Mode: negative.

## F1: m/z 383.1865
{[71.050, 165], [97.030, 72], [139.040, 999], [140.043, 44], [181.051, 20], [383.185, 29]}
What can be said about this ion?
Likely formula C23H28O5 ([M-H]-, ion C23H27O5-). Estimated probability 0.85. Collision energy 27.5.
Peaks:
- 383.185 = C23H27O5- precursor
- 139.040 = C7H7O3-
- 97.030 = C5H5O2-
- 71.050 = C4H7O-

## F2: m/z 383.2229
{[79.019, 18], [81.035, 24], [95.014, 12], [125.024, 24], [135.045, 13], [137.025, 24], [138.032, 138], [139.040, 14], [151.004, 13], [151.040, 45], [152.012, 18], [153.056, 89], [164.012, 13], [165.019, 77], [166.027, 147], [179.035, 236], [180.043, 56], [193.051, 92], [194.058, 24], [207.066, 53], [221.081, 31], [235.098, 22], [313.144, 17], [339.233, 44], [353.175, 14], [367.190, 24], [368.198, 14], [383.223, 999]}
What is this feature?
Likely formula C24H32O4 ([M-H]-, ion C24H31O4-). Estimated probability 0.98. Collision energy 27.5.
Peaks:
- 383.223 = C24H31O4- precursor
- 339.233 = C23H31O2- (CO2 lost)
- 235.098 = C13H15O4-
- 221.081 = C12H13O4-
- 207.066 = C11H11O4-
- 194.058 = C10H10O4-•
- 193.051 = C10H9O4-
- 180.043 = C9H8O4-•
- 179.035 = C9H7O4-
- 166.027 = C8H6O4-•
- 165.019 = C8H5O4-
- 153.056 = C8H9O3-
- 151.040 = C8H7O3-
- 139.040 = C7H7O3-
- 138.032 = C7H6O3-•
- 137.025 = C7H5O3-
- 135.045 = C8H7O2-
- 125.024 = C6H5O3-
- 95.014 = C5H3O2-
- 81.035 = C5H5O-
- 79.019 = C5H3O-

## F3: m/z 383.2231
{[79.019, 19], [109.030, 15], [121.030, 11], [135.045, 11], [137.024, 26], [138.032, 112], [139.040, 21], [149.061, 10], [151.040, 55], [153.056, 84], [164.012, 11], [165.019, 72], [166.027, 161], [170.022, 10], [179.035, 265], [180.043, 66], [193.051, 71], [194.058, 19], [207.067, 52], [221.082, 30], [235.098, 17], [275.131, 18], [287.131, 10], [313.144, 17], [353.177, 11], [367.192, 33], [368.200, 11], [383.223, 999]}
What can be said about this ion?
Likely formula C24H32O4 ([M-H]-, ion C24H31O4-). Estimated probability 0.99. Collision energy 27.5.
Peaks:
- 383.223 = C24H31O4- precursor
- 367.192 = C23H27O4- (CH4 lost)
- 353.177 = C22H25O4- (C2H6 lost)
- 313.144 = C19H21O4- (C5H10 lost)
- 235.098 = C13H15O4-
- 221.082 = C12H13O4-
- 207.067 = C11H11O4-
- 193.051 = C10H9O4-
- 180.043 = C9H8O4-•
- 179.035 = C9H7O4-
- 166.027 = C8H6O4-•
- 165.019 = C8H5O4-
- 153.056 = C8H9O3-
- 151.040 = C8H7O3-
- 139.040 = C7H7O3-
- 138.032 = C7H6O3-•
- 137.024 = C7H5O3-
- 135.045 = C8H7O2-
- 121.030 = C7H5O2-
- 109.030 = C6H5O2-
- 79.019 = C5H3O-

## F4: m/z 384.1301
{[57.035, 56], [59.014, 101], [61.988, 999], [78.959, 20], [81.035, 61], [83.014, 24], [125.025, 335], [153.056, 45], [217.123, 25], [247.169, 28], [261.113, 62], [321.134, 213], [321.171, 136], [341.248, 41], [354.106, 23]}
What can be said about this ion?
Best ion formula, uncertain: C17H22NO9-. Estimated probability 0.57. Collision energy 27.5.
Peaks:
- 261.113 = C15H17O4-
- 153.056 = C8H9O3-
- 125.025 = C6H5O3-
- 81.035 = C5H5O-
- 59.014 = C2H3O2-
- 57.035 = C3H5O-

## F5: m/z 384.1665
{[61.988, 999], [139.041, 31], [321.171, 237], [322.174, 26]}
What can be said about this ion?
Best ion formula, uncertain: C18H26NO8-. Estimated probability 0.86. Collision energy 27.5.

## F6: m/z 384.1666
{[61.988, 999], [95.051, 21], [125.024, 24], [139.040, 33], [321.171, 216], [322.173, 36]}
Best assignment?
Best ion formula, uncertain: C18H26NO8-. Estimated probability 0.86. Collision energy 27.5.

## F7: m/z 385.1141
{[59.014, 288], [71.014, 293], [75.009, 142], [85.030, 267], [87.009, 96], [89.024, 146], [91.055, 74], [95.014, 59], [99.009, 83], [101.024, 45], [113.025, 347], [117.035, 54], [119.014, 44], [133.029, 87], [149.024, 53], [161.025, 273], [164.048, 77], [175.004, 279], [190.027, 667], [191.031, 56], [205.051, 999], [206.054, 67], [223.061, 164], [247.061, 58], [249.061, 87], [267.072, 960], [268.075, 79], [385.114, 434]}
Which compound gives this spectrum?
Ion formula C17H21O10-; adduct and structure open. Estimated probability 1.00. Collision energy 27.5.
Peaks:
- 385.114 = C17H21O10- precursor
- 267.072 = C9H15O9-
- 249.061 = C9H13O8-
- 247.061 = C13H11O5-
- 223.061 = C11H11O5-
- 205.051 = C11H9O4-
- 190.027 = C10H6O4-•
- 161.025 = C9H5O3-
- 149.024 = C8H5O3-
- 133.029 = C8H5O2-
- 117.035 = C8H5O-
- 113.025 = C5H5O3-
- 101.024 = C4H5O3-
- 99.009 = C4H3O3-
- 95.014 = C5H3O2-
- 91.055 = C7H7-
- 89.024 = C3H5O3-
- 87.009 = C3H3O3-
- 85.030 = C4H5O2-
- 75.009 = C2H3O3-
- 71.014 = C3H3O2-
- 59.014 = C2H3O2-

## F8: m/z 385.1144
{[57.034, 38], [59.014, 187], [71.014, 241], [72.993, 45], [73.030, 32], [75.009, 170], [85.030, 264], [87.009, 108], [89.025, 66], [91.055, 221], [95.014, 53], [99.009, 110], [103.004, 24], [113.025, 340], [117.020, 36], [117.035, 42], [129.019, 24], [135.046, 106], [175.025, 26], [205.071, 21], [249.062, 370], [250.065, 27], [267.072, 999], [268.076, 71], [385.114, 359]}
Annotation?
Ion formula C17H21O10-; adduct and structure open. Likely class: Organooxygen compounds. Estimated probability 1.00. Collision energy 27.5.
Peaks:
- 385.114 = C17H21O10- precursor
- 267.072 = C9H15O9-
- 249.062 = C9H13O8-
- 135.046 = C8H7O2-
- 117.035 = C8H5O-
- 113.025 = C5H5O3-
- 99.009 = C4H3O3-
- 95.014 = C5H3O2-
- 91.055 = C7H7-
- 89.025 = C3H5O3-
- 87.009 = C3H3O3-
- 85.030 = C4H5O2-
- 75.009 = C2H3O3-
- 72.993 = C2HO3-
- 71.014 = C3H3O2-
- 59.014 = C2H3O2-

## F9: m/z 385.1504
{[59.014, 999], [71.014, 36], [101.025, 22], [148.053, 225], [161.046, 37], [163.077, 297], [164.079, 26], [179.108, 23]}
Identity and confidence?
Ion formula C18H25O9-; adduct and structure open. Estimated probability 1.00. Collision energy 27.5.
Peaks:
- 163.077 = C10H11O2-
- 148.053 = C9H8O2-•
- 59.014 = C2H3O2-
Possible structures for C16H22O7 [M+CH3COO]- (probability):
- 18% Eugenyl glucoside, C=CCc1ccc(OC2OC(CO)C(O)C(O)C2O)c(OC)c1
- 82% other

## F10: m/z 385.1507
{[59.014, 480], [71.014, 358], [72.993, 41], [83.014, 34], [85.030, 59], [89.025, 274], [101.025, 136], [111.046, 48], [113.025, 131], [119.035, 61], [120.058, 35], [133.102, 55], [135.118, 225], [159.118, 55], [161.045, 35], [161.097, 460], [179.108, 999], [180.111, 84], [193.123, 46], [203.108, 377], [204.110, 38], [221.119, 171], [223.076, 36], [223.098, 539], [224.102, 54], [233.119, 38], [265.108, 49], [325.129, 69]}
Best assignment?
Likely formula C18H26O9 ([M-H]-, ion C18H25O9-). Estimated probability 0.95. Collision energy 27.5.
Peaks:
- 223.098 = C12H15O4-
- 221.119 = C13H17O3-
- 203.108 = C13H15O2-
- 193.123 = C12H17O2-
- 179.108 = C11H15O2-
- 161.097 = C11H13O-
- 159.118 = C12H15-
- 135.118 = C10H15-
- 133.102 = C10H13-
- 119.035 = C4H7O4-
- 113.025 = C5H5O3-
- 111.046 = C6H7O2-
- 101.025 = C4H5O3-
- 89.025 = C3H5O3-
- 85.030 = C4H5O2-
- 72.993 = C2HO3-
- 71.014 = C3H3O2-
- 59.014 = C2H3O2-

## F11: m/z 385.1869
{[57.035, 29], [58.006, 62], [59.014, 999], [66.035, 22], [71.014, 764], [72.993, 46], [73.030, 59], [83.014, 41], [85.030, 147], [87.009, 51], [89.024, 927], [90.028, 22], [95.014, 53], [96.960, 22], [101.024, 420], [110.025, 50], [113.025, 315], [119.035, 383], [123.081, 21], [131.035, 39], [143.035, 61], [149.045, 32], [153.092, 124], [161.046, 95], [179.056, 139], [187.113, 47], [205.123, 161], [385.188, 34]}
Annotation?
Likely formula C19H30O8 ([M-H]-, ion C19H29O8-). Estimated probability 0.99. Collision energy 27.5.
Peaks:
- 385.188 = C19H29O8- precursor
- 205.123 = C13H17O2-
- 187.113 = C13H15O-
- 179.056 = C6H11O6-
- 161.046 = C6H9O5-
- 153.092 = C9H13O2-
- 143.035 = C6H7O4-
- 119.035 = C4H7O4-
- 113.025 = C5H5O3-
- 101.024 = C4H5O3-
- 95.014 = C5H3O2-
- 89.024 = C3H5O3-
- 87.009 = C3H3O3-
- 85.030 = C4H5O2-
- 83.014 = C4H3O2-
- 73.030 = C3H5O2-
- 72.993 = C2HO3-
- 71.014 = C3H3O2-
- 59.014 = C2H3O2-

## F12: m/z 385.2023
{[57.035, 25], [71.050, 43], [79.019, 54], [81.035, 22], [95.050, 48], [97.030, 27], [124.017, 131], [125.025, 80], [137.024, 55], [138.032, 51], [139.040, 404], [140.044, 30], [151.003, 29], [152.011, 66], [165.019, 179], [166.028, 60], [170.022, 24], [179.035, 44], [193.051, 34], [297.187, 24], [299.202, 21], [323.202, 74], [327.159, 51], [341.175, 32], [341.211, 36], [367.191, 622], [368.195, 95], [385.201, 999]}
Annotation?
Likely formula C23H30O5 ([M-H]-, ion C23H29O5-). Estimated probability 0.97. Collision energy 27.5.
Peaks:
- 385.201 = C23H29O5- precursor
- 367.191 = C23H27O4- (H2O lost)
- 323.202 = C22H27O2- (CH2O3 lost)
- 193.051 = C10H9O4-
- 179.035 = C9H7O4-
- 165.019 = C8H5O4-
- 152.011 = C7H4O4-•
- 139.040 = C7H7O3-
- 137.024 = C7H5O3-
- 125.025 = C6H5O3-
- 124.017 = C6H4O3-•
- 97.030 = C5H5O2-
- 95.050 = C6H7O-
- 79.019 = C5H3O-
- 71.050 = C4H7O-
- 57.035 = C3H5O-

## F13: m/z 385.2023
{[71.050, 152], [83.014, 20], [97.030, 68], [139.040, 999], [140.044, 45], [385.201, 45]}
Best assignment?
Likely formula C23H30O5 ([M-H]-, ion C23H29O5-). Estimated probability 0.97. Collision energy 27.5.
Peaks:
- 385.201 = C23H29O5- precursor
- 139.040 = C7H7O3-
- 97.030 = C5H5O2-
- 71.050 = C4H7O-

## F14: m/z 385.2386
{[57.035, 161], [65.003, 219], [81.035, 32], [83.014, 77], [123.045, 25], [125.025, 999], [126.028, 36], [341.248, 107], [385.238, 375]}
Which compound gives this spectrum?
Likely formula C24H34O4 ([M-H]-, ion C24H33O4-). Estimated probability 0.99. Collision energy 27.5.
Peaks:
- 385.238 = C24H33O4- precursor
- 125.025 = C6H5O3-
- 83.014 = C4H3O2-
- 65.003 = C4HO-
- 57.035 = C3H5O-

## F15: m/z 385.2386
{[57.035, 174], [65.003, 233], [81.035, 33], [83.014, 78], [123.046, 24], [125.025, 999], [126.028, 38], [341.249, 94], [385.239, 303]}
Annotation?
Likely formula C24H34O4 ([M-H]-, ion C24H33O4-). Estimated probability 0.99. Collision energy 27.5.
Peaks:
- 385.239 = C24H33O4- precursor
- 341.249 = C23H33O2- (CO2 lost)
- 125.025 = C6H5O3-
- 83.014 = C4H3O2-
- 65.003 = C4HO-
- 57.035 = C3H5O-

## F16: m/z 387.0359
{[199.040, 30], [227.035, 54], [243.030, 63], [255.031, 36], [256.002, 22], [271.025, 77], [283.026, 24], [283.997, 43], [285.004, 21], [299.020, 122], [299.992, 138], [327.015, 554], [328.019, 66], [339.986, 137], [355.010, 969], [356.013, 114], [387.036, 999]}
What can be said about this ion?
Ion formula C18H11O10-; adduct and structure open. Estimated probability 0.99. Collision energy 27.5.
Peaks:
- 387.036 = C18H11O10- precursor
- 243.030 = C13H7O5-
- 227.035 = C13H7O4-

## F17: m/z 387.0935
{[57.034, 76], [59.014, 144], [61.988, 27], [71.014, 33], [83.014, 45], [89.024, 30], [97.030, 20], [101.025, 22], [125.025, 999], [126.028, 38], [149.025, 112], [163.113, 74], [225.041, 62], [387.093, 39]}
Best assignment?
Likely formula C16H20O11 ([M-H]-, ion C16H19O11-). Estimated probability 0.98. Collision energy 27.5.
Peaks:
- 387.093 = C16H19O11- precursor
- 225.041 = C10H9O6-
- 163.113 = C11H15O-
- 149.025 = C8H5O3-
- 125.025 = C6H5O3-
- 83.014 = C4H3O2-
- 59.014 = C2H3O2-
- 57.034 = C3H5O-

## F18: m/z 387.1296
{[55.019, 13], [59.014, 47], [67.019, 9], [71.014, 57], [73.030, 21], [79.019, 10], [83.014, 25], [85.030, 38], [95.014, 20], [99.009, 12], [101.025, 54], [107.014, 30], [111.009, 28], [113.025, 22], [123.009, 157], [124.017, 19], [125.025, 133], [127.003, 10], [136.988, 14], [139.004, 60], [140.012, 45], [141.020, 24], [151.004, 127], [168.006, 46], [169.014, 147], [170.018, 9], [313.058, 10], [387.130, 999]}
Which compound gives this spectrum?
Likely formula C17H24O10 ([M-H]-, ion C17H23O10-). Estimated probability 0.98. Collision energy 27.5.
Peaks:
- 387.130 = C17H23O10- precursor
- 313.058 = C13H13O9- (C4H10O lost)
- 169.014 = C7H5O5-
- 168.006 = C7H4O5-•
- 141.020 = C6H5O4-
- 140.012 = C6H4O4-•
- 127.003 = C5H3O4-
- 125.025 = C6H5O3-
- 124.017 = C6H4O3-•
- 113.025 = C5H5O3-
- 111.009 = C5H3O3-
- 101.025 = C4H5O3-
- 99.009 = C4H3O3-
- 95.014 = C5H3O2-
- 85.030 = C4H5O2-
- 83.014 = C4H3O2-
- 79.019 = C5H3O-
- 73.030 = C3H5O2-
- 71.014 = C3H3O2-
- 67.019 = C4H3O-
- 59.014 = C2H3O2-
- 55.019 = C3H3O-

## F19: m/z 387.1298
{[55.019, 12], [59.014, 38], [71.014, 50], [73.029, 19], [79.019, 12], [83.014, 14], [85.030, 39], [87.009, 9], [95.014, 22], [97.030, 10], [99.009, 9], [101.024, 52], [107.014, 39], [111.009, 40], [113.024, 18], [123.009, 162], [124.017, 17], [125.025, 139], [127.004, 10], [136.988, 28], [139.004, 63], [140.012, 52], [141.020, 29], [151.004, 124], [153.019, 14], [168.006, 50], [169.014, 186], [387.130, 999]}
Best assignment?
Likely formula C17H24O10 ([M-H]-, ion C17H23O10-). Estimated probability 0.98. Collision energy 27.5.
Peaks:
- 387.130 = C17H23O10- precursor
- 169.014 = C7H5O5-
- 168.006 = C7H4O5-•
- 153.019 = C7H5O4-
- 141.020 = C6H5O4-
- 140.012 = C6H4O4-•
- 127.004 = C5H3O4-
- 125.025 = C6H5O3-
- 113.024 = C5H5O3-
- 111.009 = C5H3O3-
- 101.024 = C4H5O3-
- 99.009 = C4H3O3-
- 97.030 = C5H5O2-
- 95.014 = C5H3O2-
- 87.009 = C3H3O3-
- 85.030 = C4H5O2-
- 83.014 = C4H3O2-
- 79.019 = C5H3O-
- 73.029 = C3H5O2-
- 71.014 = C3H3O2-
- 59.014 = C2H3O2-
- 55.019 = C3H3O-

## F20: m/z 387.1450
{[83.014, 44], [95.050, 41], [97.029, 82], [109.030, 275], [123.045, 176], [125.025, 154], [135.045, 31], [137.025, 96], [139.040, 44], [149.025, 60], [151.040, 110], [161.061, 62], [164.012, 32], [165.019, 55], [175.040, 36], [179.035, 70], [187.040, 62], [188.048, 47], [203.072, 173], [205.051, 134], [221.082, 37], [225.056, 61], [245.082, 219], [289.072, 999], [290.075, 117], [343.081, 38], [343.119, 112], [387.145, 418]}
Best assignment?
Likely formula C21H24O7 ([M-H]-, ion C21H23O7-). Estimated probability 0.99. Collision energy 27.5.
Peaks:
- 387.145 = C21H23O7- precursor
- 343.119 = C19H19O6- (C2H4O lost)
- 289.072 = C15H13O6- (C6H10O lost)
- 245.082 = C14H13O4-
- 225.056 = C14H9O3-
- 205.051 = C11H9O4-
- 203.072 = C12H11O3-
- 187.040 = C11H7O3-
- 179.035 = C9H7O4-
- 165.019 = C8H5O4-
- 161.061 = C10H9O2-
- 151.040 = C8H7O3-
- 149.025 = C8H5O3-
- 139.040 = C7H7O3-
- 137.025 = C7H5O3-
- 125.025 = C6H5O3-
- 123.045 = C7H7O2-
- 109.030 = C6H5O2-
- 97.029 = C5H5O2-
- 95.050 = C6H7O-
- 83.014 = C4H3O2-

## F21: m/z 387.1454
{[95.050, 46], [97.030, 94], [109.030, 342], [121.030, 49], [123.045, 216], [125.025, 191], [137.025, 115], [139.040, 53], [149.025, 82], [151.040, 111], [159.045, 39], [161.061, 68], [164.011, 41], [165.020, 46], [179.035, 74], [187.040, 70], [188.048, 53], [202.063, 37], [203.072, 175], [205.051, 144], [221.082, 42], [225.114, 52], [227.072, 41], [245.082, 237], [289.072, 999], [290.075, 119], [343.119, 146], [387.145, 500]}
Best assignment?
Likely formula C21H24O7 ([M-H]-, ion C21H23O7-). Estimated probability 0.99. Collision energy 27.5.
Peaks:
- 387.145 = C21H23O7- precursor
- 343.119 = C19H19O6- (C2H4O lost)
- 289.072 = C15H13O6- (C6H10O lost)
- 245.082 = C14H13O4-
- 227.072 = C14H11O3-
- 225.114 = C12H17O4-
- 221.082 = C12H13O4-
- 205.051 = C11H9O4-
- 203.072 = C12H11O3-
- 187.040 = C11H7O3-
- 179.035 = C9H7O4-
- 165.020 = C8H5O4-
- 161.061 = C10H9O2-
- 151.040 = C8H7O3-
- 149.025 = C8H5O3-
- 139.040 = C7H7O3-
- 137.025 = C7H5O3-
- 125.025 = C6H5O3-
- 123.045 = C7H7O2-
- 121.030 = C7H5O2-
- 109.030 = C6H5O2-
- 97.030 = C5H5O2-
- 95.050 = C6H7O-

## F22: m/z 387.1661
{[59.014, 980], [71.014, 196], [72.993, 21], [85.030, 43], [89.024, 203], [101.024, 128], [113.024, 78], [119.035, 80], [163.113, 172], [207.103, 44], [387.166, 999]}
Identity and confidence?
Likely formula C18H28O9 ([M-H]-, ion C18H27O9-). Estimated probability 0.99. Collision energy 27.5.
Peaks:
- 387.166 = C18H27O9- precursor
- 207.103 = C12H15O3-
- 163.113 = C11H15O-
- 119.035 = C4H7O4-
- 113.024 = C5H5O3-
- 101.024 = C4H5O3-
- 89.024 = C3H5O3-
- 85.030 = C4H5O2-
- 71.014 = C3H3O2-
- 59.014 = C2H3O2-
Possible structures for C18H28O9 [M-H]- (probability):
- 30% 12:4+3O fatty acyl hexoside, O=C(O)CC1CCC(=O)C1CC=CCCOC1OC(CO)C(O)C(O)C1O
- 7% CC=CC(CC1C(=O)CCC1CC(=O)O)OC1OC(CO)C(O)C(O)C1O
- 5% beta-Glucopyranosyl-11-hydroxyjasmonic acid, CC(C=CCC1C(=O)CCC1CC(=O)O)OC1OC(CO)C(O)C(O)C1O
- 4% O=C(O)CC1CCC(=O)C1CC=CCCOC1C(CO)OC(O)C(O)C1O
- 4% CCC=CCC1C(=O)CC(OC2OC(CO)C(O)C(O)C2O)C1CC(=O)O
- 50% other

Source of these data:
Study organism: Syzygium hancei
MS platform: Q Exactive
Data set: Reference metabolome of Syzygium hancei, several tissues, redundant spectra removed
